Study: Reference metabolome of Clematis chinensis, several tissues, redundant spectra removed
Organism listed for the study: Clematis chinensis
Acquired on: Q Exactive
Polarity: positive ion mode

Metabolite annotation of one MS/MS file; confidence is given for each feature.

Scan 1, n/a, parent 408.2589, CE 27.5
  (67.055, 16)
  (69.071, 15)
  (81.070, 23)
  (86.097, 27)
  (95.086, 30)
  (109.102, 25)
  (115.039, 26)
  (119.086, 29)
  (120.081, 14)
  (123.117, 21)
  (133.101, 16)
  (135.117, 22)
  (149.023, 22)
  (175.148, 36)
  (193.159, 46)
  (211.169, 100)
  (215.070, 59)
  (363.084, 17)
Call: Ion formula C19H38NO8+; adduct and structure open.
Peak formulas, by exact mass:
- 215.070: C13H11O3+
- 211.169: C13H23O2+
- 193.159: C13H21O+
- 175.148: C13H19+
- 149.023: C8H5O3+
- 135.117: C10H15+
- 133.101: C10H13+
- 123.117: C9H15+
- 119.086: C9H11+
- 115.039: C5H7O3+
- 109.102: C8H13+
- 95.086: C7H11+
- 81.070: C6H9+
- 69.071: C5H9+
- 67.055: C5H7+

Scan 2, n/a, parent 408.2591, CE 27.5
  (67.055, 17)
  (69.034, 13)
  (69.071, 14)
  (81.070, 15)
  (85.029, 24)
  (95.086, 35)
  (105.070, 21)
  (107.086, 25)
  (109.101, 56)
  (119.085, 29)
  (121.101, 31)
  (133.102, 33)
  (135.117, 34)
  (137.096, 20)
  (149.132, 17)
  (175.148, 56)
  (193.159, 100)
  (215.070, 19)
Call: C19H38NO8+; most likely C19H34O8 as [M+NH4]+. No structure assigned.
Peak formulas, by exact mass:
- 215.070: C13H11O3+
- 193.159: C13H21O+
- 175.148: C13H19+
- 149.132: C11H17+
- 137.096: C9H13O+
- 135.117: C10H15+
- 133.102: C10H13+
- 121.101: C9H13+
- 119.085: C9H11+
- 109.101: C8H13+
- 107.086: C8H11+
- 105.070: C8H9+
- 95.086: C7H11+
- 85.029: C4H5O2+
- 81.070: C6H9+
- 69.071: C5H9+
- 69.034: C4H5O+
- 67.055: C5H7+

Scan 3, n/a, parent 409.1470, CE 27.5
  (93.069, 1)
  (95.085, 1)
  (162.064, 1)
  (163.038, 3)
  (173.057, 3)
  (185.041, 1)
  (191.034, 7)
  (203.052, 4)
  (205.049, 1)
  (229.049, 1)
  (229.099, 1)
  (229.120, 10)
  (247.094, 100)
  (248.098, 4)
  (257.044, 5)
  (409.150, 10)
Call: C18H26NaO9+; most likely C18H26O9 as [M+Na]+. No structure assigned.
Peak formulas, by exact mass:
- 409.150: C18H26NaO9+ (precursor)
- 247.094: C12H16NaO4+
- 229.120: C13H18NaO2+
- 191.034: C10H7O4+

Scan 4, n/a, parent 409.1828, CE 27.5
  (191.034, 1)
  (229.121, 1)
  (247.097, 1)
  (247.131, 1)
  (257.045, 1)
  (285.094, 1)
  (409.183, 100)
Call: Ion formula C19H30NaO8+; adduct and structure open.
Possible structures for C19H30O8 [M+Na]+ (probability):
- Macarangioside D, CC(C=CC1C(CO)=CC(=O)CC1(C)C)OC1OC(CO)C(O)C(O)C1O, p=6%
- CC(=O)C=C(O)C1=C(C)CC(OC2OC(CO)C(O)C(O)C2O)CC1(C)C, p=5%
- CC(=O)C1OC1C1=C(C)CC(OC2OC(CO)C(O)C(O)C2O)CC1(C)C, p=3%
- other, p=86%
Peak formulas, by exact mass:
- 409.183: C19H30NaO8+ (precursor)
- 285.094: C11H18NaO7+
- 247.131: C13H20NaO3+
- 229.121: C13H18NaO2+
- 191.034: C10H7O4+

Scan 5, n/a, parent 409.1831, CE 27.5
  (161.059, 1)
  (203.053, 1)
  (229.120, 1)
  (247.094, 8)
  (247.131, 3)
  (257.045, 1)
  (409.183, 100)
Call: C19H30NaO8+; most likely C19H30O8 as [M+Na]+. No structure assigned.
Possible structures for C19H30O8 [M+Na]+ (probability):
- CC(=O)C=C(O)C1=C(C)CC(OC2OC(CO)C(O)C(O)C2O)CC1(C)C, p=12%
- other, p=88%
Peak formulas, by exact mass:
- 409.183: C19H30NaO8+ (precursor)
- 247.131: C13H20NaO3+
- 247.094: C12H16NaO4+
- 229.120: C13H18NaO2+
- 203.053: C6H12NaO6+
- 161.059: C10H9O2+

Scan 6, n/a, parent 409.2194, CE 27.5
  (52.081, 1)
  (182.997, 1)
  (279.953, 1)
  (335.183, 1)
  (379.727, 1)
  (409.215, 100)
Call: No confident match or formula.

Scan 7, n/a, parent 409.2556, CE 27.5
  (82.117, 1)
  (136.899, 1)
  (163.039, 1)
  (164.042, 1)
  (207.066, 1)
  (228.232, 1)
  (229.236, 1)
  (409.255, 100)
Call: Unknown.

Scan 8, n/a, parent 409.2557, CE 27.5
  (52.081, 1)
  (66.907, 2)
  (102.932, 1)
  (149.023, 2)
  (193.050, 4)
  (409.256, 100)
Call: Not annotated.

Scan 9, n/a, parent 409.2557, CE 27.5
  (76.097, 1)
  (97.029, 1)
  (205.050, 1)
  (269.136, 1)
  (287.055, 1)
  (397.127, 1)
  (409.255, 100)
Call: Not annotated.

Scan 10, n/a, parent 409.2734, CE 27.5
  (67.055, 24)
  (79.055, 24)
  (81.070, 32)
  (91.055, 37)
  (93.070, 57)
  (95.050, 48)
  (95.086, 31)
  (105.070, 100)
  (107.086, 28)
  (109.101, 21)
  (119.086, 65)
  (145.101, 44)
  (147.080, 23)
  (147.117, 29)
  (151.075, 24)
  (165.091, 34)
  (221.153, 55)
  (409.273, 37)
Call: Ion formula C27H37O3+; adduct and structure open.
Peak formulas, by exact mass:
- 409.273: C27H37O3+ (precursor)
- 221.153: C14H21O2+
- 165.091: C10H13O2+
- 151.075: C9H11O2+
- 147.117: C11H15+
- 147.080: C10H11O+
- 145.101: C11H13+
- 119.086: C9H11+
- 109.101: C8H13+
- 107.086: C8H11+
- 105.070: C8H9+
- 95.086: C7H11+
- 95.050: C6H7O+
- 93.070: C7H9+
- 91.055: C7H7+
- 81.070: C6H9+
- 79.055: C6H7+
- 67.055: C5H7+

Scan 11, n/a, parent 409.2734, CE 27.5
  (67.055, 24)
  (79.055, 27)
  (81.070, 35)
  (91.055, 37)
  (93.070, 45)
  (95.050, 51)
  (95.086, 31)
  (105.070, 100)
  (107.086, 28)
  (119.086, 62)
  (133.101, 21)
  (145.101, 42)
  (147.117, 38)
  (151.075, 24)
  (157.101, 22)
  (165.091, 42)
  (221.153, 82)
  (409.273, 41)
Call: Ion formula C27H37O3+; adduct and structure open.
Peak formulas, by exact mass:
- 409.273: C27H37O3+ (precursor)
- 221.153: C14H21O2+
- 165.091: C10H13O2+
- 157.101: C12H13+
- 151.075: C9H11O2+
- 147.117: C11H15+
- 145.101: C11H13+
- 133.101: C10H13+
- 119.086: C9H11+
- 107.086: C8H11+
- 105.070: C8H9+
- 95.086: C7H11+
- 95.050: C6H7O+
- 93.070: C7H9+
- 91.055: C7H7+
- 81.070: C6H9+
- 79.055: C6H7+
- 67.055: C5H7+

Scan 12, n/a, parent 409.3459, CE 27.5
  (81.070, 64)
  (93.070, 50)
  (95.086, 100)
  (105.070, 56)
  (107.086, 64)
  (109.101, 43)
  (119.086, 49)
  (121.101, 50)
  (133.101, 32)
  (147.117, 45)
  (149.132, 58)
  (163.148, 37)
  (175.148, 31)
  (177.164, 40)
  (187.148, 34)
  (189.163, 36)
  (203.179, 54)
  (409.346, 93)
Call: Ion formula C29H45O+; adduct and structure open.
Peak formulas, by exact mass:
- 409.346: C29H45O+ (precursor)
- 203.179: C15H23+
- 189.163: C14H21+
- 187.148: C14H19+
- 177.164: C13H21+
- 175.148: C13H19+
- 163.148: C12H19+
- 149.132: C11H17+
- 147.117: C11H15+
- 133.101: C10H13+
- 121.101: C9H13+
- 119.086: C9H11+
- 109.101: C8H13+
- 107.086: C8H11+
- 105.070: C8H9+
- 95.086: C7H11+
- 93.070: C7H9+
- 81.070: C6H9+

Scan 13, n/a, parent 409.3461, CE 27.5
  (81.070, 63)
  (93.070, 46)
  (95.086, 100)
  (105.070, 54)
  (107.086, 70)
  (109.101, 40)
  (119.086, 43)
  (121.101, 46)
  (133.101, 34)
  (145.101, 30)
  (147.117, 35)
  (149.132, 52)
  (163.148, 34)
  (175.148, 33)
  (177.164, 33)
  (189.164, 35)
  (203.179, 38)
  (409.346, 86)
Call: Ion formula C29H45O+; adduct and structure open.
Peak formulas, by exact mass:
- 409.346: C29H45O+ (precursor)
- 203.179: C15H23+
- 189.164: C14H21+
- 177.164: C13H21+
- 175.148: C13H19+
- 163.148: C12H19+
- 149.132: C11H17+
- 147.117: C11H15+
- 145.101: C11H13+
- 133.101: C10H13+
- 121.101: C9H13+
- 119.086: C9H11+
- 109.101: C8H13+
- 107.086: C8H11+
- 105.070: C8H9+
- 95.086: C7H11+
- 93.070: C7H9+
- 81.070: C6H9+

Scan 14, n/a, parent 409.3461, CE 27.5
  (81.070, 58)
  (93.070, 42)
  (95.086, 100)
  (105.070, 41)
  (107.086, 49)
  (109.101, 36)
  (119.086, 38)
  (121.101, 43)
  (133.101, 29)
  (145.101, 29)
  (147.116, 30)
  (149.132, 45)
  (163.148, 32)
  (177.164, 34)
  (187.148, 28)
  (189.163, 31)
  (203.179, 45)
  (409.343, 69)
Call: Not annotated.

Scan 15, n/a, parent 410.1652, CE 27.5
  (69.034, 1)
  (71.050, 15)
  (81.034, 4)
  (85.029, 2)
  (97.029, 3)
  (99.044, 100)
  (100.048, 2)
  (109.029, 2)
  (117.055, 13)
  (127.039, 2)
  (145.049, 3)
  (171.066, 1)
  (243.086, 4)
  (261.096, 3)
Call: C16H28NO11+; most likely C16H24O11 as [M+NH4]+. No structure assigned. Likely class: Saccharolipids.
Peak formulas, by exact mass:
- 117.055: C5H9O3+
- 99.044: C5H7O2+
- 71.050: C4H7O+

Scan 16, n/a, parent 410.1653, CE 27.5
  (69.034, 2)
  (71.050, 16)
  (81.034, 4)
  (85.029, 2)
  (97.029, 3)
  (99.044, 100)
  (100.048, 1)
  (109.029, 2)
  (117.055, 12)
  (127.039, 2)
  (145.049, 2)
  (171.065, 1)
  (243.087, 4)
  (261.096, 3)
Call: C16H28NO11+; most likely C16H24O11 as [M+NH4]+. No structure assigned. Likely class: Saccharolipids.
Peak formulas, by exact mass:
- 117.055: C5H9O3+
- 99.044: C5H7O2+
- 71.050: C4H7O+

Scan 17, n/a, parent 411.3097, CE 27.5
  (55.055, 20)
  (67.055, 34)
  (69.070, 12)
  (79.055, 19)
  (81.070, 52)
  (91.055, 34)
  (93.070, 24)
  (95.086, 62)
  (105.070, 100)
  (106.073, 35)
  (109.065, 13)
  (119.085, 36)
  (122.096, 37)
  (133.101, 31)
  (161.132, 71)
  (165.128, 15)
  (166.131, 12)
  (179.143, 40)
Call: C24H43O5+; most likely C24H42O5 as [M+H]+. No structure assigned.
Peak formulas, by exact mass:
- 179.143: C12H19O+
- 165.128: C11H17O+
- 161.132: C12H17+
- 133.101: C10H13+
- 119.085: C9H11+
- 109.065: C7H9O+
- 105.070: C8H9+
- 95.086: C7H11+
- 93.070: C7H9+
- 91.055: C7H7+
- 81.070: C6H9+
- 79.055: C6H7+
- 69.070: C5H9+
- 67.055: C5H7+
- 55.055: C4H7+

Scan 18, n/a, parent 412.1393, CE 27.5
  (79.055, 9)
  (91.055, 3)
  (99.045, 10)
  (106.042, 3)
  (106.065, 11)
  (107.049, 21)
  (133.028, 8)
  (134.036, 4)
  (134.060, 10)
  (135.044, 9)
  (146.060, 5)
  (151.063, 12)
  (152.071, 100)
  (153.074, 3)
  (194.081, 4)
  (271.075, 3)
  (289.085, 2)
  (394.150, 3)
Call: Level 4: C22H22NO7+.
Peak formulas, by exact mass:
- 152.071: C8H10NO2+
- 151.063: C8H9NO2+•
- 146.060: C9H8NO+
- 135.044: C8H7O2+
- 134.060: C8H8NO+
- 133.028: C8H5O2+
- 107.049: C7H7O+
- 106.065: C7H8N+
- 99.045: C5H7O2+
- 79.055: C6H7+

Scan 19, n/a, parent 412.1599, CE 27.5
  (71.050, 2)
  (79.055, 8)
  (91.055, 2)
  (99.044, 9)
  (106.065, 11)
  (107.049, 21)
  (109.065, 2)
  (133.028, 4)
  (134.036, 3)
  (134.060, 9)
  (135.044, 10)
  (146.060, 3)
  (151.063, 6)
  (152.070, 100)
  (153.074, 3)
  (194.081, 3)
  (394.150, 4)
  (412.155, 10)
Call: Ion formula probably C19H26NO9+.
Peak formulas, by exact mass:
- 152.070: C8H10NO2+
- 135.044: C8H7O2+
- 134.060: C8H8NO+
- 107.049: C7H7O+
- 106.065: C7H8N+
- 99.044: C5H7O2+
- 79.055: C6H7+

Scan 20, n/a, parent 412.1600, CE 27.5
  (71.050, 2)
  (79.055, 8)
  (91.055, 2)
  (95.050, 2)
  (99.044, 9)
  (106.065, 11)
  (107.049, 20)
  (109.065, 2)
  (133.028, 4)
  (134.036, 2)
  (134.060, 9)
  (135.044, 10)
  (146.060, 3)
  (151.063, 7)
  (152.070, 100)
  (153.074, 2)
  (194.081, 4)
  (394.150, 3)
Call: Ion formula probably C19H26NO9+.
Peak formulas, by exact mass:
- 152.070: C8H10NO2+
- 135.044: C8H7O2+
- 134.060: C8H8NO+
- 133.028: C8H5O2+
- 107.049: C7H7O+
- 106.065: C7H8N+
- 99.044: C5H7O2+
- 79.055: C6H7+
